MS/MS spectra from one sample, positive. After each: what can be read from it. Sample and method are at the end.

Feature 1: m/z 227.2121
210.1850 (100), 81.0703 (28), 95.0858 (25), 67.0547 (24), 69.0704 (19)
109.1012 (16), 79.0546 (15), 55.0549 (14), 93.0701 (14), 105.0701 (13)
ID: Composition C13H27N2O+; not identified further. Retention time: 2.5 min.
Peak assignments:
  55.0549 = C4H7+
  67.0547 = C5H7+
  69.0704 = C5H9+
  79.0546 = C6H7+
  81.0703 = C6H9+
  93.0701 = C7H9+
  95.0858 = C7H11+
  105.0701 = C8H9+
  109.1012 = C8H13+
  210.1850 = C13H24NO+

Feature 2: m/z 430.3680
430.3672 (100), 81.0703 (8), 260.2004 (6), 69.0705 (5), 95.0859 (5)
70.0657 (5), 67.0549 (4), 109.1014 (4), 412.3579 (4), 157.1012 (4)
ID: Formula C28H47NO2 ([M+H]+), rings plus double bonds: 6. No structure assigned. Retention time: 2.5 min.
Peak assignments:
  67.0549 = C5H7+
  69.0705 = C5H9+
  70.0657 = C4H8N+
  81.0703 = C6H9+
  95.0859 = C7H11+
  109.1014 = C8H13+
  157.1012 = C12H13+
  260.2004 = C17H26NO+
  412.3579 = C28H46NO+
  430.3672 = C28H48NO2+ precursor

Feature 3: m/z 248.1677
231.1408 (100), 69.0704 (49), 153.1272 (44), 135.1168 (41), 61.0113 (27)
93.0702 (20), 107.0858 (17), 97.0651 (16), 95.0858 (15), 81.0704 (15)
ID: Composition C12H26NO2S+; not identified further. Retention time: 2.5 min.
Peak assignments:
  61.0113 = C2H5S+
  69.0704 = C5H9+
  81.0704 = C6H9+
  93.0702 = C7H9+
  95.0858 = C7H11+
  97.0651 = C6H9O+
  107.0858 = C8H11+
  135.1168 = C10H15+
  153.1272 = C10H17O+
  231.1408 = C12H23O2S+

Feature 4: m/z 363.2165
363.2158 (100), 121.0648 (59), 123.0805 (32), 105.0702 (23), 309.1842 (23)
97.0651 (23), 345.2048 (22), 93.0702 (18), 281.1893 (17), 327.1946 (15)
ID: Ion C21H31O5+, likely [M+H]+ of C21H30O5; structure open. Likely class: Steroids and steroid derivatives. Retention time: 2.5 min.
Chance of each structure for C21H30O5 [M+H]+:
  13% Hydrocortisone, CC12CCC(=O)C=C1CCC1C2C(O)CC2(C)C1CCC2(O)C(=O)CO
  7% 6-Hydroxycorticosterone, CC12CCC(=O)C=C1C(O)CC1C2C(O)CC2(C)C(C(=O)CO)CCC12
  6% CC12CCC(=O)C=C1CCC1C2C(O)CC2(C=O)C(C(O)CO)CCC12
  5% CC12CCC(=O)C=C1CCC1C2C(O)CC2(C)C(C(=O)C(O)O)CCC12
  69% none of these
Peak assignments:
  93.0702 = C7H9+
  97.0651 = C6H9O+
  105.0702 = C8H9+
  121.0648 = C8H9O+
  123.0805 = C8H11O+
  281.1893 = C20H25O+
  309.1842 = C21H25O2+
  327.1946 = C21H27O3+
  345.2048 = C21H29O4+
  363.2158 = C21H31O5+ precursor

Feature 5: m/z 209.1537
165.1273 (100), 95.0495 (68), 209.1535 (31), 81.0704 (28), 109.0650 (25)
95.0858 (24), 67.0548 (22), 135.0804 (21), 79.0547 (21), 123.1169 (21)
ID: The ion is best explained as C13H21O2+. Retention time: 2.6 min.
Peak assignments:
  67.0548 = C5H7+
  79.0547 = C6H7+
  81.0704 = C6H9+
  95.0495 = C6H7O+
  95.0858 = C7H11+
  109.0650 = C7H9O+
  123.1169 = C9H15+
  135.0804 = C9H11O+
  165.1273 = C11H17O+
  209.1535 = C13H21O2+ precursor

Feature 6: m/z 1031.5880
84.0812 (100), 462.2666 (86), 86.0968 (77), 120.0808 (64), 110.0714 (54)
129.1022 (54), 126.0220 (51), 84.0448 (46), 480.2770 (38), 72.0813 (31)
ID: Composition C52H91N2O14S2+; not identified further. Likely class: Steroids and steroid derivatives. Retention time: 2.6 min.
Chance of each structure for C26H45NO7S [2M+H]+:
  30% Taurocholic acid, CC(CCC(=O)NCCS(=O)(=O)O)C1CCC2C3C(O)CC4CC(O)CCC4(C)C3CC(O)C12C
  8% CC(CCC(=O)NCCS(=O)(=O)O)C1CCC2C3(O)CCC4CC(O)CCC4(C)C3CC(O)C12C
  4% taurohyocholic acid, CC(CCC(=O)NCCS(=O)(=O)O)C1CCC2C3C(O)C(O)C4CC(O)CCC4(C)C3CCC12C
  4% CC(CCC(=O)NCCS(=O)(=O)O)C1C(O)CC2C3C(O)CC4CC(O)CCC4(C)C3CCC21C
  54% none of these
Peak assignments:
  72.0813 = C4H10N+
  84.0448 = C4H6NO+
  84.0812 = C5H10N+
  86.0968 = C5H12N+
  120.0808 = C8H10N+
  126.0220 = C2H8NO3S+
  129.1022 = C6H13N2O+

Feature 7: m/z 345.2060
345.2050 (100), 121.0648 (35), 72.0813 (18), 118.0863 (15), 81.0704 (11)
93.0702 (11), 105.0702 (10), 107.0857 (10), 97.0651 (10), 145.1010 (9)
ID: Composition C21H29O4+; not identified further. Retention time: 2.6 min.
Chance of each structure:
  41% 21-hydroxypregn-4-ene-3,11,20-trione, CC12CCC(=O)C=C1CCC1C2C(=O)CC2(C)C(C(=O)CO)CCC12 as [M+H]+
  7% COC(=O)C1CCC2C3CCC4=CC(=O)CCC4(C)C3C(=O)CC12C as [M+H]+
  5% 18-Deoxyaldosterone, CC12CCC(=O)C=C1CCC1C2C2CC3(CO2)C(C(=O)CO)CCC13 as [M+H]+
  3% O=C1C=C2CCC3C(CCC4(CO)C(C(=O)CO)CCC34)C2(CO)CC1 as [M+H-H2O]+
  3% Formebolone, CC12C=C(C=O)C(=O)C=C1CCC1C2C(O)CC2(C)C1CCC2(C)O as [M+H]+
  41% none of these
Peak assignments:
  81.0704 = C6H9+
  93.0702 = C7H9+
  97.0651 = C6H9O+
  105.0702 = C8H9+
  107.0857 = C8H11+
  121.0648 = C8H9O+
  145.1010 = C11H13+
  345.2050 = C21H29O4+ precursor

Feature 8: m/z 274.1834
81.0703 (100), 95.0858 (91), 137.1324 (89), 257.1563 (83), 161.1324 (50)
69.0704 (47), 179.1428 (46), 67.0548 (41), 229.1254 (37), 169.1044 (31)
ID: Composition C14H28NO2S+; not identified further. Retention time: 2.6 min.
Peak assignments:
  67.0548 = C5H7+
  69.0704 = C5H9+
  81.0703 = C6H9+
  95.0858 = C7H11+
  137.1324 = C10H17+
  161.1324 = C12H17+
  169.1044 = C10H17S+
  179.1428 = C12H19O+
  229.1254 = C12H21O2S+
  257.1563 = C14H25O2S+

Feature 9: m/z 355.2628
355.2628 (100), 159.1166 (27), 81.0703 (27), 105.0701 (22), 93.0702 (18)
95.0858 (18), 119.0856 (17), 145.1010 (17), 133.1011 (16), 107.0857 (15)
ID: Composition C24H35O2+; not identified further. Likely class: Steroids and steroid derivatives. Retention time: 2.6 min.
Peak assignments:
  81.0703 = C6H9+
  93.0702 = C7H9+
  95.0858 = C7H11+
  105.0701 = C8H9+
  107.0857 = C8H11+
  119.0856 = C9H11+
  133.1011 = C10H13+
  145.1010 = C11H13+
  159.1166 = C12H15+
  355.2628 = C24H35O2+ precursor

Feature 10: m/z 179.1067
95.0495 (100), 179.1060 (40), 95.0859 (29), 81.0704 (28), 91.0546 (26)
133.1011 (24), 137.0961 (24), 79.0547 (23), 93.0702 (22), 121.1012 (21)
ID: Composition C11H15O2+; not identified further. Retention time: 2.6 min.
Peak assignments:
  79.0547 = C6H7+
  81.0704 = C6H9+
  91.0546 = C7H7+
  93.0702 = C7H9+
  95.0495 = C6H7O+
  95.0859 = C7H11+
  121.1012 = C9H13+
  133.1011 = C10H13+
  137.0961 = C9H13O+
  179.1060 = C11H15O2+ precursor

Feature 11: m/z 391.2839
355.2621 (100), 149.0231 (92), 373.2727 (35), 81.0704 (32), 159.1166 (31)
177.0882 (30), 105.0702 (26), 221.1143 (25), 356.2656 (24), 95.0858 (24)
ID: Composition C24H39O4+; not identified further. Likely class: Steroids and steroid derivatives. Retention time: 2.6 min.
Peak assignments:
  81.0704 = C6H9+
  95.0858 = C7H11+
  105.0702 = C8H9+
  149.0231 = C8H5O3+
  159.1166 = C12H15+
  355.2621 = C24H35O2+
  373.2727 = C24H37O3+

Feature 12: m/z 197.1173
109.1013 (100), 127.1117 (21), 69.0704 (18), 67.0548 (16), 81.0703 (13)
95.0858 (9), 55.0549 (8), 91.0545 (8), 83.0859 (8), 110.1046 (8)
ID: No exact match. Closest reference: 6-[(2Z)-pent-2-en-1-yl]oxan-2-one, CCC=CCC1CCCC(=O)O1 ([M+H]+ 169.1223), shifted by +27.9949 (+CO). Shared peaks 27, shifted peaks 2. Formula C11H16O3, [M+H]+. The formula is firmer than the structure. Retention time: 2.6 min.
Peak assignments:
  55.0549 = C4H7+
  67.0548 = C5H7+
  69.0704 = C5H9+
  81.0703 = C6H9+
  83.0859 = C6H11+
  91.0545 = C7H7+
  95.0858 = C7H11+
  109.1013 = C8H13+

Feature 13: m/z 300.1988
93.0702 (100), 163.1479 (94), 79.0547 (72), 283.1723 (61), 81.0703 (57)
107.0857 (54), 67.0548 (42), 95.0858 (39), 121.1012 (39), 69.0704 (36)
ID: Composition C16H30NO2S+; not identified further. Retention time: 2.6 min.
Peak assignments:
  67.0548 = C5H7+
  69.0704 = C5H9+
  79.0547 = C6H7+
  81.0703 = C6H9+
  93.0702 = C7H9+
  95.0858 = C7H11+
  107.0857 = C8H11+
  121.1012 = C9H13+
  163.1479 = C12H19+
  283.1723 = C16H27O2S+

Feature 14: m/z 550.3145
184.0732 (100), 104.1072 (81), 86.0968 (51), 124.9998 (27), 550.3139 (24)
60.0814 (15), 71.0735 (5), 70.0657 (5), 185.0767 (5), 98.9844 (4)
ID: Composition C26H49NO9P+; not identified further. Retention time: 2.7 min.
Peak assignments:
  60.0814 = C3H10N+
  70.0657 = C4H8N+
  86.0968 = C5H12N+
  98.9844 = H4O4P+
  104.1072 = C5H14NO+
  124.9998 = C2H6O4P+
  184.0732 = C5H15NO4P+
  550.3139 = C26H49NO9P+ precursor

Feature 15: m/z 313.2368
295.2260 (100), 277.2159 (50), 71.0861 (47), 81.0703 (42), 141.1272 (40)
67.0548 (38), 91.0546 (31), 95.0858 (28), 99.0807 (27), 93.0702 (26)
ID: Composition C18H33O4+; not identified further. Retention time: 2.7 min.
Chance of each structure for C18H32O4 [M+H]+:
  8% CCCCCC(=O)CCCC(=O)CCCCCCCC(=O)O (in silico)
  92% none of these
Peak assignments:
  67.0548 = C5H7+
  71.0861 = C5H11+
  81.0703 = C6H9+
  91.0546 = C7H7+
  93.0702 = C7H9+
  95.0858 = C7H11+
  99.0807 = C6H11O+
  141.1272 = C9H17O+
  277.2159 = C18H29O2+
  295.2260 = C18H31O3+

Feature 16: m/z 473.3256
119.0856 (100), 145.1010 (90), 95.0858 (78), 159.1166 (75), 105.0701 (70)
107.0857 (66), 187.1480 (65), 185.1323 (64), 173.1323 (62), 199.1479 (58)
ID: Composition C29H45O5+; not identified further. Retention time: 2.7 min.
Peak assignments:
  95.0858 = C7H11+
  105.0701 = C8H9+
  107.0857 = C8H11+
  119.0856 = C9H11+
  145.1010 = C11H13+
  159.1166 = C12H15+
  173.1323 = C13H17+
  185.1323 = C14H17+
  187.1480 = C14H19+
  199.1479 = C15H19+

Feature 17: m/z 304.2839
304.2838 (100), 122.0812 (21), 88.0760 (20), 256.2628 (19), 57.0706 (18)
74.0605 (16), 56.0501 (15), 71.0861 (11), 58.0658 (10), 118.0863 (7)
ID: Composition C17H38NO3+; not identified further. Likely class: Organonitrogen compounds. Retention time: 2.7 min.
Peak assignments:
  56.0501 = C3H6N+
  57.0706 = C4H9+
  58.0658 = C3H8N+
  71.0861 = C5H11+
  74.0605 = C3H8NO+
  88.0760 = C4H10NO+
  118.0863 = C5H12NO2+
  122.0812 = C4H12NO3+
  256.2628 = C16H34NO+
  304.2838 = C17H38NO3+ precursor

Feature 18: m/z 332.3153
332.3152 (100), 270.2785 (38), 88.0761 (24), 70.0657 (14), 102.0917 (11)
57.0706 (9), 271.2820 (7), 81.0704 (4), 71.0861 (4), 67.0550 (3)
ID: Ion formula probably C19H42NO3+. Retention time: 2.7 min.
Peak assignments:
  57.0706 = C4H9+
  67.0550 = C5H7+
  71.0861 = C5H11+
  81.0704 = C6H9+
  270.2785 = C17H36NO+
  332.3152 = C19H42NO3+ precursor

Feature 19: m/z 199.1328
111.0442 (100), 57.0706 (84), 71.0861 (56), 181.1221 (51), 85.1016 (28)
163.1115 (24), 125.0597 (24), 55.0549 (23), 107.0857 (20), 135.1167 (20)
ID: Composition C11H19O3+; not identified further. Retention time: 2.7 min.
Peak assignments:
  55.0549 = C4H7+
  57.0706 = C4H9+
  71.0861 = C5H11+
  85.1016 = C6H13+
  107.0857 = C8H11+
  111.0442 = C6H7O2+
  125.0597 = C7H9O2+
  135.1167 = C10H15+
  163.1115 = C11H15O+
  181.1221 = C11H17O2+

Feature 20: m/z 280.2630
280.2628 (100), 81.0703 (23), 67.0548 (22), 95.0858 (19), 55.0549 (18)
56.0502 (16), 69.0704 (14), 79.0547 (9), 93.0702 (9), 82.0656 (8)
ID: Composition C18H34NO+; not identified further. Retention time: 2.8 min.
Peak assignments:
  55.0549 = C4H7+
  56.0502 = C3H6N+
  67.0548 = C5H7+
  69.0704 = C5H9+
  79.0547 = C6H7+
  81.0703 = C6H9+
  82.0656 = C5H8N+
  93.0702 = C7H9+
  95.0858 = C7H11+
  280.2628 = C18H34NO+ precursor

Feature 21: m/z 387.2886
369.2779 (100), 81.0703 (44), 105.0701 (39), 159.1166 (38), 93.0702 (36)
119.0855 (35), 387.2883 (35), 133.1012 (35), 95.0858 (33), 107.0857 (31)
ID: Composition C25H39O3+; not identified further. Likely class: Steroids and steroid derivatives. Retention time: 2.8 min.
Peak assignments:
  81.0703 = C6H9+
  93.0702 = C7H9+
  95.0858 = C7H11+
  105.0701 = C8H9+
  107.0857 = C8H11+
  119.0855 = C9H11+
  133.1012 = C10H13+
  159.1166 = C12H15+
  369.2779 = C25H37O2+
  387.2883 = C25H39O3+ precursor

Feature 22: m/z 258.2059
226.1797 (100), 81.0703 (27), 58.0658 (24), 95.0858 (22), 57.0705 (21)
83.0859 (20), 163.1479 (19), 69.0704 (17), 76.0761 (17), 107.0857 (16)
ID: Composition C14H28NO3+; not identified further. Retention time: 2.8 min.
Chance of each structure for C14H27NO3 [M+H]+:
  8% N-Lauroylglycine, CCCCCCCCCCCC(=O)NCC(=O)O
  4% 14-amino-14-oxotetradecanoic acid, NC(=O)CCCCCCCCCCCCC(=O)O (in silico)
  88% none of these
Peak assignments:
  57.0705 = C4H9+
  58.0658 = C3H8N+
  69.0704 = C5H9+
  76.0761 = C3H10NO+
  81.0703 = C6H9+
  83.0859 = C6H11+
  95.0858 = C7H11+
  107.0857 = C8H11+
  163.1479 = C12H19+
  226.1797 = C13H24NO2+

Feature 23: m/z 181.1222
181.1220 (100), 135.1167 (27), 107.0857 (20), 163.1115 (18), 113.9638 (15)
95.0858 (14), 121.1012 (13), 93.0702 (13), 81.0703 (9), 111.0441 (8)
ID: [M+H]+ of C11H16O2. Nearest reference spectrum Dihydroactinidiolide, CC1(C)CCCC2(C)OC(=O)C=C12; the fit is partial, so an isomer is as likely. May be an in-source fragment of scan 19. Retention time: 2.8 min.
Peak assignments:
  81.0703 = C6H9+
  93.0702 = C7H9+
  95.0858 = C7H11+
  107.0857 = C8H11+
  111.0441 = C6H7O2+
  121.1012 = C9H13+
  135.1167 = C10H15+
  163.1115 = C11H15O+
  181.1220 = C11H17O2+ precursor

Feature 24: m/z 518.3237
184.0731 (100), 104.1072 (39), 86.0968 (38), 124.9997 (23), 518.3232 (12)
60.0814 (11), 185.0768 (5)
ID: Composition C24H50NNaO7P+; not identified further. Likely class: Glycerophospholipids. Another ion of the same compound would help confirm this. Retention time: 2.8 min.
Peak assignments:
  60.0814 = C3H10N+
  86.0968 = C5H12N+
  104.1072 = C5H14NO+
  518.3232 = C24H50NNaO7P+ precursor

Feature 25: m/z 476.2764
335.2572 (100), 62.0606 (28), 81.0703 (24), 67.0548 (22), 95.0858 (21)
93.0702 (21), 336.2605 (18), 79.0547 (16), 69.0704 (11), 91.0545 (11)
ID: Composition C23H43NO7P+; not identified further. Likely class: Glycerophospholipids. Retention time: 2.8 min.
Peak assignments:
  62.0606 = C2H8NO+
  67.0548 = C5H7+
  69.0704 = C5H9+
  79.0547 = C6H7+
  81.0703 = C6H9+
  91.0545 = C7H7+
  93.0702 = C7H9+
  95.0858 = C7H11+
  335.2572 = C21H35O3+

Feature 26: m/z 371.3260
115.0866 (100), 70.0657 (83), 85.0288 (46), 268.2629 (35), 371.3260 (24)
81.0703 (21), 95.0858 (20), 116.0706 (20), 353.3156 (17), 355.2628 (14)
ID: Composition C21H43N2O3+; not identified further. Retention time: 2.8 min.
Peak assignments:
  70.0657 = C4H8N+
  81.0703 = C6H9+
  85.0288 = C4H5O2+
  95.0858 = C7H11+
  115.0866 = C5H11N2O+
  116.0706 = C5H10NO2+
  268.2629 = C17H34NO+
  353.3156 = C21H41N2O2+
  371.3260 = C21H43N2O3+ precursor

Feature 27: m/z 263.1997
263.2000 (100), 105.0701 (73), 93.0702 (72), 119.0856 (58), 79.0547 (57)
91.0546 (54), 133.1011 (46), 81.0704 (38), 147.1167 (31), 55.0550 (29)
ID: Composition C17H27O2+; not identified further. Retention time: 2.9 min.
Peak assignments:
  55.0550 = C4H7+
  79.0547 = C6H7+
  81.0704 = C6H9+
  91.0546 = C7H7+
  93.0702 = C7H9+
  105.0701 = C8H9+
  119.0856 = C9H11+
  133.1011 = C10H13+
  147.1167 = C11H15+
  263.2000 = C17H27O2+ precursor

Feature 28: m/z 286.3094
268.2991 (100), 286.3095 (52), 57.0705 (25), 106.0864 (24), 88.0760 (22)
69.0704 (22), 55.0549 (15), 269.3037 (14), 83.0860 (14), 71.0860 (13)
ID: Composition C18H40NO+; not identified further. Retention time: 2.9 min.
Peak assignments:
  55.0549 = C4H7+
  57.0705 = C4H9+
  69.0704 = C5H9+
  71.0860 = C5H11+
  83.0860 = C6H11+
  268.2991 = C18H38N+
  286.3095 = C18H40NO+ precursor

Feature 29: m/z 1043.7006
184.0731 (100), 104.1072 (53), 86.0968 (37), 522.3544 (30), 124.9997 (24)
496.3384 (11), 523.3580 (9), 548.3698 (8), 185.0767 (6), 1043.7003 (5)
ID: Composition C52H105N2O14P2+; not identified further. Likely class: Glycerophospholipids. Retention time: 3.0 min.
Peak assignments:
  86.0968 = C5H12N+
  104.1072 = C5H14NO+
  124.9997 = C2H6O4P+
  184.0731 = C5H15NO4P+
  1043.7003 = C52H105N2O14P2+ precursor

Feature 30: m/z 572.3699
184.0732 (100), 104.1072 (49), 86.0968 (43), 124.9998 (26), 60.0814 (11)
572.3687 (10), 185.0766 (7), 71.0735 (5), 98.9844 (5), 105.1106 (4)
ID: Composition C28H56NNaO7P+; not identified further. Likely class: Glycerophospholipids. Another ion of the same compound would help confirm this. Retention time: 3.0 min.
Peak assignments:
  60.0814 = C3H10N+
  86.0968 = C5H12N+
  104.1072 = C5H14NO+
  572.3687 = C28H56NNaO7P+ precursor

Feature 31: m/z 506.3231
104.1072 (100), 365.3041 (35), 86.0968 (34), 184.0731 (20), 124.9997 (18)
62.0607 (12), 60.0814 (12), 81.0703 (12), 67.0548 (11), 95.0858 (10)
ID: Composition C25H49NO7P+; not identified further. Likely class: Glycerophospholipids. Retention time: 3.0 min.
Peak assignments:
  60.0814 = C3H10N+
  62.0607 = C2H8NO+
  67.0548 = C5H7+
  81.0703 = C6H9+
  86.0968 = C5H12N+
  95.0858 = C7H11+
  104.1072 = C5H14NO+
  124.9997 = C2H6O4P+
  184.0731 = C5H15NO4P+
  365.3041 = C23H41O3+

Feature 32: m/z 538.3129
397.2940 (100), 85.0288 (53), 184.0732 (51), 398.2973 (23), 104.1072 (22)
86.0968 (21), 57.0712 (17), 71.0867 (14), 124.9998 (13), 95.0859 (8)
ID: Composition C25H49NO9P+; not identified further. Likely class: Glycerophospholipids. Retention time: 3.0 min.
Peak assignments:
  85.0288 = C4H5O2+
  86.0968 = C5H12N+
  95.0859 = C7H11+
  104.1072 = C5H14NO+
  124.9998 = C2H6O4P+
  184.0732 = C5H15NO4P+
  397.2940 = C23H41O5+

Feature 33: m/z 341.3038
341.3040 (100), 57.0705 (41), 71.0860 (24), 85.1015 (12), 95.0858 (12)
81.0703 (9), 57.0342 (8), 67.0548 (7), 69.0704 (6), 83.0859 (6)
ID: Composition C21H41O3+; not identified further. Likely class: Glycerolipids. Possibly formed in the source. Retention time: 3.1 min.
Peak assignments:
  57.0342 = C3H5O+
  57.0705 = C4H9+
  67.0548 = C5H7+
  69.0704 = C5H9+
  71.0860 = C5H11+
  81.0703 = C6H9+
  83.0859 = C6H11+
  85.1015 = C6H13+
  95.0858 = C7H11+
  341.3040 = C21H41O3+ precursor

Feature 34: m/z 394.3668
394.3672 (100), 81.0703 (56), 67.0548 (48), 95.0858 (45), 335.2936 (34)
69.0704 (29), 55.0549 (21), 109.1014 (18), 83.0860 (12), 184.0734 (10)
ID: Ion C25H48NO2+, likely [M]+ of C25H48NO2; structure open. Retention time: 3.1 min.
Peak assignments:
  55.0549 = C4H7+
  67.0548 = C5H7+
  69.0704 = C5H9+
  81.0703 = C6H9+
  83.0860 = C6H11+
  95.0858 = C7H11+
  109.1014 = C8H13+
  335.2936 = C22H39O2+
  394.3672 = C25H48NO2+ precursor

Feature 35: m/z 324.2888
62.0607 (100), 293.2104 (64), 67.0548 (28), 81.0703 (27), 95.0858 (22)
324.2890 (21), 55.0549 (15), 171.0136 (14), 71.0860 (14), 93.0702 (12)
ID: [M+H]+ of NAE 18:2, C20H37NO2 (rule-based lipid annotation). The chain is known only by its carbons and double bonds. Retention time: 3.1 min.
Peak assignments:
  55.0549 = C4H7+
  62.0607 = C2H8NO+
  67.0548 = C5H7+
  71.0860 = C5H11+
  81.0703 = C6H9+
  93.0702 = C7H9+
  95.0858 = C7H11+
  324.2890 = C20H38NO2+ precursor

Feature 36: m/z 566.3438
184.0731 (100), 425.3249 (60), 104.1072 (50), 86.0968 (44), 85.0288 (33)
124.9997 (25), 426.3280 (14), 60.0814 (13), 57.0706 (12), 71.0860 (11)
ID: Composition C27H53NO9P+; not identified further. Retention time: 3.1 min.
Peak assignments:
  57.0706 = C4H9+
  60.0814 = C3H10N+
  71.0860 = C5H11+
  85.0288 = C4H5O2+
  86.0968 = C5H12N+
  104.1072 = C5H14NO+
  124.9997 = C2H6O4P+
  184.0731 = C5H15NO4P+
  425.3249 = C25H45O5+

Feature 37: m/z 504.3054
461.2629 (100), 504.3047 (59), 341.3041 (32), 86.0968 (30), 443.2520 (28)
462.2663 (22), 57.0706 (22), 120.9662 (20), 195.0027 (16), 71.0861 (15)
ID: Composition C23H48NNaO7P+; not identified further. Likely class: Glycerophospholipids. Retention time: 3.1 min.
Peak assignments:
  57.0706 = C4H9+
  71.0861 = C5H11+
  86.0968 = C5H12N+
  195.0027 = C3H9NaO6P+
  341.3041 = C21H41O3+
  443.2520 = C21H41NaO6P+
  461.2629 = C21H43NaO7P+
  504.3047 = C23H48NNaO7P+ precursor

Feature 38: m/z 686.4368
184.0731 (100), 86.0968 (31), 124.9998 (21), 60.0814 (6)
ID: Composition C34H66NNaO9P+; not identified further. Another ion of the same compound would help confirm this. Retention time: 3.1 min.
Peak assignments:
  60.0814 = C3H10N+
  86.0968 = C5H12N+

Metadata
Source: Mus musculus
MS platform: Q Exactive Plus
Study design: Mice infected with Trypanosoma cruzi were treated with carnitine, benznidazole or vehicle, and compared with uninfected mice. Liver and oesophagus metabolomes were profiled at day 17 after infection to test how carnitine supplementation alters infection-induced metabolic changes.
Sample metadata: strain: C3H/HeJ; material: liver; time: 17 days after infection; method: C8 column, positive mode, Q Exactive Plus; health: acute Chagas disease; treatment: infected, benznidazole
Dataset: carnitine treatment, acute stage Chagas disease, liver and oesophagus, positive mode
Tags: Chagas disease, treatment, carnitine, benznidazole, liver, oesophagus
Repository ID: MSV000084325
